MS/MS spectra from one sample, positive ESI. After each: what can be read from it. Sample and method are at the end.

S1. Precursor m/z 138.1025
54.035 = 0.03 [C3H4N+ (loss of C4H8N2)] | 56.050 = 0.06 [C3H6N+ (loss of C4H6N2)] | 70.066 = 0.04 [C4H8N+ (loss of C3H4N2)]
74.023 = 0.03 | 80.050 = 0.03 [C5H6N+ (loss of C2H6N2)] | 83.061 = 0.03 [C4H7N2+ (loss of C3H5N)]
95.061 = 0.04 [C5H7N2+ (loss of C2H5N)] | 96.081 = 0.05 [C6H10N+ (loss of CH2N2)] | 97.077 = 0.14 [C5H9N2+ (loss of C2H3N)]
101.995 = 0.02 | 111.056 = 0.07 | 111.092 = 0.03 [C6H11N2+ (loss of HCN)]
111.866 = 0.03 | 120.048 = 0.04 | 121.076 = 0.13 [C7H9N2+ (loss of NH3)]
128.951 = 0.04 | 138.103 = 1.00 [C7H12N3+ (precursor)]
Assignment: The ion is C7H12N3+. Estimated probability 1.00. It comes off at 17.3 min.

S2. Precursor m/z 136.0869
68.050 = 0.06 [C4H6N+ (loss of C3H4N2)] | 73.060 = 0.02 | 75.084 = 0.02
95.061 = 0.17 [C5H7N2+ (loss of C2H3N)] | 95.073 = 0.02 | 96.069 = 0.09
99.023 = 0.02 | 109.076 = 0.20 [C6H9N2+ (loss of HCN)] | 118.001 = 0.02
119.061 = 0.05 [C7H7N2+ (loss of NH3)] | 122.039 = 0.02 | 136.087 = 1.00 [C7H10N3+ (precursor)]
Assignment: The ion is C7H10N3+. Estimated probability 1.00. It comes off at 17.3 min.

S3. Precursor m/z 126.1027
56.050 = 0.02 [C3H6N+ (loss of C3H6N2)] | 58.066 = 0.02 [C3H8N+ (loss of C3H4N2)] | 59.061 = 0.30 [C2H7N2+ (loss of C4H5N)]
68.050 = 0.25 [C4H6N+ (loss of C2H6N2)] | 70.066 = 0.05 [C4H8N+ (loss of C2H4N2)] | 72.076 = 0.01
81.045 = 0.02 [C4H5N2+ (loss of C2H7N)] | 82.066 = 0.02 [C5H8N+ (loss of CH4N2)] | 83.061 = 0.04 [C4H7N2+ (loss of C2H5N)]
83.086 = 0.02 | 84.056 = 0.02 [C3H6N3+ (loss of C3H6)] | 84.081 = 0.03 [C5H10N+ (loss of CH2N2)]
85.077 = 0.11 [C4H9N2+ (loss of C2H3N)] | 86.084 = 0.03 | 97.077 = 0.02 [C5H9N2+ (loss of CH3N)]
98.072 = 0.02 [C4H8N3+ (loss of C2H4)] | 99.056 = 0.01 | 109.076 = 0.11 [C6H9N2+ (loss of NH3)]
126.103 = 1.00 [C6H12N3+ (precursor)]
Assignment: The ion is C6H12N3+. Estimated probability 1.00. It comes off at 17.2 min.

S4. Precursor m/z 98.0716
56.050 = 0.06 [C3H6N+ (loss of CH2N2)] | 57.045 = 1.00 [C2H5N2+ (loss of C2H3N)] | 71.061 = 0.07 [C3H7N2+ (loss of HCN)]
81.045 = 0.15 [C4H5N2+ (loss of NH3)] | 98.072 = 0.76 [C4H8N3+ (precursor)]
Assignment: The ion is C4H8N3+. Estimated probability 0.99. It comes off at 17.3 min.

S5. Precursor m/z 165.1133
53.052 = 0.02 | 56.050 = 0.11 [C3H6N+] | 59.061 = 0.02 [C2H7N2+]
67.030 = 0.03 [C3H3N2+ (loss of C5H10N2)] | 67.055 = 0.02 [C5H7+ (loss of C3H6N4)] | 68.050 = 0.04 [C4H6N+ (loss of C4H7N3)]
70.066 = 0.04 [C4H8N+ (loss of C4H5N3)] | 73.902 = 0.02 | 81.045 = 0.08 [C4H5N2+ (loss of C4H8N2)]
83.061 = 0.21 [C4H7N2+ (loss of C4H6N2)] | 95.061 = 0.02 [C5H7N2+ (loss of C3H6N2)] | 97.076 = 0.11 [C5H9N2+ (loss of C3H4N2)]
107.061 = 0.10 [C6H7N2+ (loss of C2H6N2)] | 109.076 = 0.03 [C6H9N2+ (loss of C2H4N2)] | 110.072 = 0.05 [C5H8N3+ (loss of C3H5N)]
111.079 = 0.03 | 111.092 = 0.07 [C6H11N2+ (loss of C2H2N2)] | 112.018 = 0.02
113.018 = 0.08 | 116.972 = 0.07 | 122.023 = 0.10
122.072 = 0.20 [C6H8N3+ (loss of C2H5N)] | 123.056 = 0.02 | 123.067 = 0.07 [C5H7N4+ (loss of C3H6)]
123.092 = 0.09 [C7H11N2+ (loss of CH2N2)] | 124.051 = 0.10 | 124.087 = 0.43 [C6H10N3+ (loss of C2H3N)]
125.095 = 0.10 | 138.066 = 0.04 | 138.102 = 0.05 [C7H12N3+ (loss of HCN)]
139.988 = 0.04 | 144.845 = 0.02 | 145.039 = 0.03
148.087 = 0.24 [C8H10N3+ (loss of NH3)] | 157.986 = 0.03 | 165.113 = 1.00 [C8H13N4+ (precursor)]
Assignment: The ion is C8H13N4+. Estimated probability 1.00. It comes off at 17.3 min.

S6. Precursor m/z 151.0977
68.050 = 0.10 [C4H6N+ (loss of C3H5N3)] | 69.045 = 0.04 [C3H5N2+ (loss of C4H6N2)] | 77.999 = 0.15
82.066 = 0.02 [C5H8N+ (loss of C2H3N3)] | 83.061 = 0.04 [C4H7N2+ (loss of C3H4N2)] | 84.056 = 0.02 [C3H6N3+ (loss of C4H5N)]
87.005 = 0.16 | 109.076 = 0.07 [C6H9N2+ (loss of CH2N2)] | 110.020 = 0.08
110.072 = 0.36 [C5H8N3+ (loss of C2H3N)] | 111.079 = 0.52 | 113.964 = 0.06
124.087 = 0.09 [C6H10N3+ (loss of HCN)] | 131.974 = 0.02 | 134.071 = 0.06 [C7H8N3+ (loss of NH3)]
151.098 = 1.00 [C7H11N4+ (precursor)]
Assignment: The ion is C7H11N4+. Estimated probability 0.94. It comes off at 17.3 min.

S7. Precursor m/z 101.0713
56.050 = 0.08 [C3H6N+ (loss of CH3NO)] | 59.061 = 1.00 [C2H7N2+ (loss of C2H2O)] | 60.045 = 0.31 [C2H6NO+ (loss of C2H3N)]
83.061 = 0.06 [C4H7N2+ (loss of H2O)] | 101.071 = 0.20 [C4H9N2O+ (precursor)]
Assignment: The ion is C4H9N2O+. Likely class: Carboxylic acids and derivatives. Estimated probability 1.00. It comes off at 17.3 min.

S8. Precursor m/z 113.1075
53.057 = 0.04 | 54.035 = 0.24 [C3H4N+ (loss of C3H9N)] | 55.019 = 0.04
56.050 = 0.13 [C3H6N+ (loss of C3H7N)] | 58.066 = 0.10 [C3H8N+ (loss of C3H5N)] | 59.061 = 0.08 [C2H7N2+ (loss of C4H6)]
60.045 = 0.33 | 68.050 = 0.09 [C4H6N+ (loss of C2H7N)] | 70.066 = 0.53 [C4H8N+ (loss of C2H5N)]
71.061 = 0.11 [C3H7N2+ (loss of C3H6)] | 71.069 = 0.06 | 72.045 = 0.14
72.081 = 0.15 [C4H10N+ (loss of C2H3N)] | 81.045 = 0.08 | 83.061 = 0.35 [C4H7N2+ (loss of C2H6)]
85.077 = 0.10 [C4H9N2+ (loss of C2H4)] | 86.061 = 0.08 | 90.001 = 0.29
95.061 = 0.41 | 96.045 = 0.10 | 96.081 = 0.38 [C6H10N+ (loss of NH3)]
113.108 = 1.00 [C6H13N2+ (precursor)]
Assignment: The ion is C6H13N2+. May be an in-source fragment. Estimated probability 1.00. It comes off at 17.2 min.

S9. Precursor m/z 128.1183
70.066 = 0.25 [C4H8N+ (loss of C2H6N2)] | 84.056 = 0.04 [C3H6N3+ (loss of C3H8)] | 85.077 = 0.09 [C4H9N2+ (loss of C2H5N)]
86.061 = 0.04 | 111.092 = 1.00 [C6H11N2+ (loss of NH3)] | 128.118 = 0.19 [C6H14N3+ (precursor)]
Assignment: The ion is C6H14N3+. Estimated probability 1.00. It comes off at 17.3 min.
Ranked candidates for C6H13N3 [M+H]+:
  (2-methyl-1,4,5,6-tetrahydropyrimidin-6-yl)methanamine, CC1=NCCC(CN)N1: 0.12
  3-(3-aminopropylamino)propanenitrile, N#CCCNCCCN: 0.06
  other: 0.82

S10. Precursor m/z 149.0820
50.984 = 0.03 | 55.918 = 0.03 | 81.045 = 0.04 [C4H5N2+ (loss of C3H4N2)]
107.061 = 0.04 [C6H7N2+ (loss of CH2N2)] | 108.056 = 0.07 [C5H6N3+ (loss of C2H3N)] | 109.064 = 0.05 [C5H7N3+•]
122.071 = 0.26 [C6H8N3+ (loss of HCN)] | 132.056 = 0.04 [C7H6N3+ (loss of NH3)] | 140.082 = 0.06
149.082 = 1.00 [C7H9N4+ (precursor)]
Assignment: The ion is C7H9N4+. Estimated probability 1.00. It comes off at 17.4 min.

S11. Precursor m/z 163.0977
54.034 = 0.10 [C3H4N+] | 56.050 = 0.03 [C3H6N+] | 57.071 = 0.02 [C4H9+]
68.050 = 0.03 [C4H6N+ (loss of C4H5N3)] | 75.091 = 0.02 | 81.045 = 0.11 [C4H5N2+ (loss of C4H6N2)]
82.053 = 0.02 | 83.061 = 0.02 [C4H7N2+ (loss of C4H4N2)] | 94.093 = 0.02
95.061 = 0.08 [C5H7N2+ (loss of C3H4N2)] | 97.076 = 0.05 [C5H9N2+ (loss of C3H2N2)] | 103.022 = 0.03
105.045 = 0.02 [C6H5N2+ (loss of C2H6N2)] | 107.061 = 0.02 [C6H7N2+ (loss of C2H4N2)] | 107.892 = 0.02
108.056 = 0.04 [C5H6N3+ (loss of C3H5N)] | 109.076 = 0.03 [C6H9N2+ (loss of C2H2N2)] | 120.056 = 0.05 [C6H6N3+ (loss of C2H5N)]
121.076 = 0.06 [C7H9N2+ (loss of CH2N2)] | 122.071 = 0.46 [C6H8N3+ (loss of C2H3N)] | 123.079 = 0.11 [C6H9N3+•]
136.087 = 0.14 [C7H10N3+ (loss of HCN)] | 143.100 = 0.02 | 145.079 = 0.02
146.071 = 0.05 [C8H8N3+ (loss of NH3)] | 163.098 = 1.00 [C8H11N4+ (precursor)]
Assignment: The ion is C8H11N4+. Estimated probability 1.00. It comes off at 17.2 min.

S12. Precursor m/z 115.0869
56.050 = 0.25 [C3H6N+ (loss of C2H5NO)] | 59.037 = 0.45 | 67.030 = 0.13 [C3H3N2+ (loss of C2H8O)]
68.979 = 0.05 | 70.066 = 0.13 [C4H8N+ (loss of CH3NO)] | 72.081 = 0.12 [C4H10N+ (loss of HNCO)]
73.077 = 1.00 [C3H9N2+ (loss of C2H2O)] | 74.061 = 0.13 [C3H8NO+ (loss of C2H3N)] | 74.933 = 0.06
97.077 = 0.21 [C5H9N2+ (loss of H2O)] | 98.061 = 0.15 [C5H8NO+ (loss of NH3)] | 104.923 = 0.06
115.087 = 0.28 [C5H11N2O+ (precursor)]
Assignment: C5H11N2O+; most likely C5H10N2O as [M+H]+. No structure assigned. Estimated probability 0.91. It comes off at 17.3 min.

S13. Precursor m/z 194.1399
59.061 = 0.04 [C2H7N2+] | 72.045 = 0.03 | 85.077 = 0.04 [C4H9N2+]
85.867 = 0.03 | 91.077 = 0.02 | 104.121 = 0.02
109.076 = 0.03 [C6H9N2+ (loss of C3H7N3)] | 110.072 = 0.07 [C5H8N3+ (loss of C4H8N2)] | 111.092 = 0.11 [C6H11N2+ (loss of C3H5N3)]
112.087 = 0.11 [C5H10N3+ (loss of C4H6N2)] | 114.103 = 0.07 [C5H12N3+ (loss of C4H4N2)] | 116.962 = 0.03
135.044 = 0.08 | 135.066 = 0.05 [C6H7N4+ (loss of C3H9N)] | 136.087 = 0.14 [C7H10N3+ (loss of C2H6N2)]
139.998 = 0.03 | 151.098 = 0.20 [C7H11N4+ (loss of C2H5N)] | 153.077 = 0.03
153.114 = 0.29 [C7H13N4+ (loss of C2H3N)] | 167.129 = 0.05 [C8H15N4+ (loss of HCN)] | 177.076 = 0.03
177.113 = 0.10 | 194.140 = 1.00 [C9H16N5+ (precursor)]
Assignment: The ion is C9H16N5+. Estimated probability 1.00. It comes off at 17.3 min.

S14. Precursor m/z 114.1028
50.058 = 0.02 | 56.050 = 0.02 [C3H6N+ (loss of C2H6N2)] | 70.066 = 0.06 [C4H8N+ (loss of CH4N2)]
72.081 = 0.20 [C4H10N+ (loss of CH2N2)] | 73.047 = 0.06 | 73.947 = 0.02
85.021 = 0.02 | 91.002 = 0.04 | 91.058 = 0.03
97.077 = 0.08 [C5H9N2+ (loss of NH3)] | 97.934 = 0.02 | 114.103 = 1.00 [C5H12N3+ (precursor)]
Assignment: The ion is C5H12N3+. Estimated probability 1.00. It comes off at 17.3 min.
Ranked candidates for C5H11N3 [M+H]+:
  pyrrolidine-1-carboximidamide, N=C(N)N1CCCC1: 0.08
  4,5-dimethyl-4,5-dihydro-1H-imidazol-2-amine, CC1N=C(N)NC1C: 0.03
  4,5,6,7-tetrahydro-1H-1,3-diazepin-2-amine, NC1=NCCCCN1: 0.03
  other: 0.86

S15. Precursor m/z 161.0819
57.071 = 0.06 | 66.034 = 0.05 [C4H4N+ (loss of C4H5N3)] | 87.056 = 0.10
93.045 = 0.11 [C5H5N2+ (loss of C3H4N2)] | 97.059 = 0.06 | 119.957 = 0.11
120.056 = 0.62 [C6H6N3+ (loss of C2H3N)] | 121.064 = 0.31 [C6H7N3+•] | 134.071 = 0.57 [C7H8N3+ (loss of HCN)]
138.066 = 0.13 | 161.082 = 1.00 [C8H9N4+ (precursor)]
Assignment: The ion is C8H9N4+. Estimated probability 1.00. It comes off at 17.2 min.

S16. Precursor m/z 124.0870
54.035 = 0.03 [C3H4N+ (loss of C3H6N2)] | 56.050 = 0.06 [C3H6N+ (loss of C3H4N2)] | 57.039 = 0.01
57.045 = 0.01 [C2H5N2+ (loss of C4H5N)] | 68.050 = 0.03 [C4H6N+ (loss of C2H4N2)] | 69.045 = 0.01 [C3H5N2+ (loss of C3H5N)]
70.066 = 0.03 [C4H8N+ (loss of C2H2N2)] | 80.050 = 0.05 [C5H6N+ (loss of CH4N2)] | 80.879 = 0.01
81.045 = 0.10 [C4H5N2+ (loss of C2H5N)] | 82.066 = 0.02 [C5H8N+ (loss of CH2N2)] | 83.061 = 0.20 [C4H7N2+ (loss of C2H3N)]
97.040 = 0.02 | 97.077 = 0.11 [C5H9N2+ (loss of HCN)] | 107.061 = 0.20 [C6H7N2+ (loss of NH3)]
124.087 = 1.00 [C6H10N3+ (precursor)]
Assignment: The ion is C6H10N3+. Estimated probability 1.00. It comes off at 17.2 min.

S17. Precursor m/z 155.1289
72.081 = 0.12 [C4H10N+ (loss of C3H5N3)] | 72.938 = 0.09 | 84.056 = 0.01 [C3H6N3+ (loss of C4H9N)]
90.948 = 0.03 | 91.001 = 0.03 | 97.076 = 0.02 [C5H9N2+ (loss of C2H6N2)]
98.072 = 0.04 [C4H8N3+ (loss of C3H7N)] | 110.072 = 0.02 [C5H8N3+ (loss of C2H7N)] | 111.092 = 0.01 [C6H11N2+ (loss of CH4N2)]
112.087 = 0.11 [C5H10N3+ (loss of C2H5N)] | 113.095 = 0.02 | 113.964 = 0.24
114.017 = 0.01 | 114.103 = 0.28 [C5H12N3+ (loss of C2H3N)] | 131.974 = 0.06
138.066 = 0.02 | 138.102 = 0.03 [C7H12N3+ (loss of NH3)] | 155.129 = 1.00 [C7H15N4+ (precursor)]
Assignment: The ion is C7H15N4+. Estimated probability 0.99. It comes off at 17.3 min.

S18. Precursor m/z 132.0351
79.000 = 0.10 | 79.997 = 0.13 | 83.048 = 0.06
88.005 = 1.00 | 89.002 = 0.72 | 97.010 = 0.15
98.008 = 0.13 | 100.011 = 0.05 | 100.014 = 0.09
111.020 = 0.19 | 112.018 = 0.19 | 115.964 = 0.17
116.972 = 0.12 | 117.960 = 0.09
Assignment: Unknown. It comes off at 17.3 min.

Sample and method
Organism or sample type: Gossypium
MS platform: Q Exactive
Preparation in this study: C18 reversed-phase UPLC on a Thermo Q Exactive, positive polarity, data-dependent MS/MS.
Material: cotton leaves
Method: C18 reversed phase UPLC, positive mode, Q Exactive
Study: Massive Cotton pos gutcontent faeces
